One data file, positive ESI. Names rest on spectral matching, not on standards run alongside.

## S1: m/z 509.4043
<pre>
429.3181:345
177.1122:49
133.0859:317
89.0601:999
87.0444:45 C4H7O2+
85.1016:195 C6H13+
73.0654:60 C4H9O+
71.0861:347 C5H11+
69.0705:40 C5H9+
57.0705:390 C4H9+
</pre>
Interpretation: Ion C27H57O8+, likely [M+H]+ of C27H56O8; structure open. Class: Organooxygen compounds. tR 351 s.
Candidates for C27H56O8 [M+H]+, with the chance of each: CCCCCCCCCCCCCOCCOCCOCCOCCOCCOCCOCCO (0.30); CC(C)CCCCCCCCCCOCCOCCOCCOCCOCCOCCOCCO (0.10); none of these (0.60)

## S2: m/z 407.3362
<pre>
133.0858:254
89.0601:999
85.1016:213 C6H13+
75.1002:42
74.0969:218
73.0653:50 C4H9O+
71.0860:341 C5H11+
57.0705:428 C4H9+
</pre>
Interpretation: Putatively Laureth-5 (C22H46O6, [M+H]+): O(CCO)CCOCCOCCOCCOCCCCCCCCCCCC The spectrum does not place double bonds or branches. Class: Organic oxygen compounds / Organooxygen compounds. tR 353 s.

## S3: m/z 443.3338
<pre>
443.3333:999 precursor
363.3073:14
363.2559:11
195.1223:42 C8H19O5+
177.1116:16
142.9384:76
133.0858:81
107.0704:19 C4H11O3+
89.0601:261
85.1016:49 C6H13+
71.0860:75 C5H11+
57.0705:100 C4H9+
</pre>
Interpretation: Ion C23H48NaO6+, likely [M+Na]+ of C23H48O6; structure open. Class: Organooxygen compounds. This ion alone may not settle the call. tR 353 s.

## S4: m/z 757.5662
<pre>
303.3364:47
184.0731:72
177.1114:73 C8H17O4+
133.0858:322 C6H13O3+
119.0700:46 C5H11O3+
117.0909:58 C6H13O2+
113.1323:75 C8H17+
107.0703:40 C4H11O3+
101.0596:99 C5H9O2+
89.0601:999 C4H9O2+
87.0444:173 C4H7O2+
75.0444:70 C3H7O2+
73.0652:88 C4H9O+
71.0860:752 C5H11+
69.0703:55 C5H9+
59.0497:45 C3H7O+
57.0705:515 C4H9+
57.0341:200 C3H5O+
</pre>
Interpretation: Ion formula C39H81O13+; adduct and structure open. Class: Organooxygen compounds. tR 357 s.

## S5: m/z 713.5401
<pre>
177.1124:65 C8H17O4+
133.0859:334 C6H13O3+
119.0703:48 C5H11O3+
117.0910:44 C6H13O2+
113.1325:68 C8H17+
101.0600:98 C5H9O2+
89.0601:999 C4H9O2+
87.0445:135 C4H7O2+
75.0446:76 C3H7O2+
73.0654:81 C4H9O+
71.0861:773 C5H11+
69.0704:47 C5H9+
59.0499:49 C3H7O+
57.0705:558 C4H9+
57.0341:213 C3H5O+
</pre>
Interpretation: Ion formula C37H77O12+; adduct and structure open. tR 357 s.

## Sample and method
Organism or sample type: Streptomyces sp.
MS platform: Q Exactive HF
Method: high mass range acquisition
Project: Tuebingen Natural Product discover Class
